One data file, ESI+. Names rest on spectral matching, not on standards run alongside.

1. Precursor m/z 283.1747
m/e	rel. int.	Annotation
89.0605	100.00	C4H9O2+ (C8H18O5 lost)
90.0639	2.53
119.0499	4.42
133.0864	54.20	C6H13O3+ (C6H14O4 lost)
177.1126	14.00	C8H17O4+ (C4H10O3 lost)
195.1232	3.19	C8H19O5+ (C4H8O2 lost)
239.1495	3.08	C10H23O6+ (C2H4O lost)
283.1760	16.76	precursor
Which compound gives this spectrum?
C12H26O7, seen as [M+H]+. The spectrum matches Hexaethylene glycol, OCCOCCOCCOCCOCCOCCO (MSI level 2). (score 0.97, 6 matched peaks). It comes off at 1.5 min.

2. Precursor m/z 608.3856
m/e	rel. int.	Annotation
87.0450	11.52	C4H7O2+
89.0606	100.00	C4H9O2+
131.0709	3.75
133.0864	68.12	C6H13O3+
175.0972	3.63
177.1128	23.60	C8H17O4+
221.1387	3.99	C10H21O5+
591.3607	10.14
608.3875	26.78	precursor
Which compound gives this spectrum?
Putatively HO-PEG13-OH (C26H54O14, [M+NH4]+): OCCOCCOCCOCCOCCOCCOCCOCCOCCOCCOCCOCCOCCO. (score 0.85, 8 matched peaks). It comes off at 1.8 min.

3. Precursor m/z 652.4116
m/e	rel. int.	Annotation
73.0661	2.91
87.0450	14.31	C4H7O2+
89.0606	100.00	C4H9O2+
131.0704	6.48	C6H11O3+
133.0865	71.44	C6H13O3+
177.1128	27.32	C8H17O4+
221.1385	4.16	C10H21O5+
635.3884	8.39	C28H59O15+ (NH3 lost)
652.4135	26.34	precursor
What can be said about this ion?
C28H58O15, [M+NH4]+: HO-PEG14-OH or an isomer (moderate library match). OCCOCCOCCOCCOCCOCCOCCOCCOCCOCCOCCOCCOCCOCCO. It comes off at 1.9 min.

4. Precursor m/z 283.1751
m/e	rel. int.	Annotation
89.0606	100.00	C4H9O2+ (C8H18O5 lost)
90.0637	2.24
133.0864	58.50	C6H13O3+ (C6H14O4 lost)
177.1126	14.60	C8H17O4+ (C4H10O3 lost)
195.1234	2.81	C8H19O5+ (C4H8O2 lost)
239.1498	5.22	C10H23O6+ (C2H4O lost)
283.1757	18.88	precursor
Which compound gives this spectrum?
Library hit: Hexaethylene glycol; C12H26O7; [M+H]+; OCCOCCOCCOCCOCCOCCO. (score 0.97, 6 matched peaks). It comes off at 1.9 min.

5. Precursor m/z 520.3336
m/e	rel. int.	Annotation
87.0451	7.58	C4H7O2+
89.0607	100.00	C4H9O2+
131.0709	2.30	C6H11O3+
133.0865	86.33	C6H13O3+
177.1129	27.27	C8H17O4+
191.1439	6.03
221.1394	6.49	C10H21O5+
305.2123	4.09
449.3061	7.87
467.3176	16.60
468.3217	3.05
485.3258	6.43
503.3037	27.56
520.3323	45.46	precursor
What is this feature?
[M+NH4]+ of C22H46O12. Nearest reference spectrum undecaethylene glycol, O(CCOCCOCCO)CCOCCOCCOCCOCCOCCOCCOCCO; the fit is partial, so an isomer is as likely. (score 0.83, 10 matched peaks). It comes off at 1.9 min.

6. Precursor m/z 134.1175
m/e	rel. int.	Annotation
58.0663	5.27	C3H8N+ (C3H8O2 lost)
98.0974	100.00	C6H12N+ (2 H2O lost)
116.1078	31.25	C6H14NO+ (H2O lost)
134.1182	57.71	precursor
What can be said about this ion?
Diisopropanolamine, C6H15NO2, [M+H]+, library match (level 2). SMILES CC(O)CNCC(C)O. It comes off at 8.3 min.

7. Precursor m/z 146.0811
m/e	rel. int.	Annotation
52.0654	1.75
55.0553	3.95
60.0568	4.97
82.0661	66.94	C5H8N+ (CH2O2 + H2O lost)
86.0608	16.88	C4H8NO+ (C2H4O2 lost)
87.0451	18.93	C4H7O2+ (C2H5NO lost)
100.0766	41.55	C5H10NO+ (CH2O2 lost)
104.0714	3.72	C4H10NO2+ (C2H2O lost)
128.0713	31.40	C6H10NO2+ (H2O lost)
146.0816	100.00	precursor
What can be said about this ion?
Formula C6H11NO3, ion [M+H]+. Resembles N-butyrylglycine (C(NC(=O)CCC)C(=O)O) but not peak for peak; possibly an isomer. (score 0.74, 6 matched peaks). It comes off at 10.9 min.

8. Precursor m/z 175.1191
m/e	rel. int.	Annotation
60.0567	48.54
70.0661	41.55	C4H8N+ (C2H7N3O2 lost)
72.0817	2.96
88.0223	2.19
88.0403	2.13
98.9850	23.61
114.0552	3.03
116.0713	37.77	C5H10NO2+ (CH5N3 lost)
130.0978	11.13	C5H12N3O+ (CH3NO lost)
155.9337	2.02
158.0932	14.44	C6H12N3O2+ (NH3 lost)
163.9652	2.10
167.8849	2.09
175.1197	100.00	precursor
Identity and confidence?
[M+H]+ of Arginine (C6H14N4O2); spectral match. N=C(N)NCCCC(N)C(=O)O. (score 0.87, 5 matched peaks). It comes off at 18.0 min.

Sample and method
Organism or sample type: Sphingomonas_sp
Instrument: Q Exactive
Study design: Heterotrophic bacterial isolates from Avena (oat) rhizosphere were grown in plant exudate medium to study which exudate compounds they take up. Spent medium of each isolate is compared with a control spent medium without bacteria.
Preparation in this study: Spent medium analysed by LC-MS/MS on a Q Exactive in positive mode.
This injection: method: Q Exactive, positive mode, LC-MS/MS; strain: URHD0057; treatment: bacterial isolate incubation in plant exudates; material: spent medium
Dataset: Avena isolates exudates uptake
Keywords: Avena, isolates, exudates, uptake
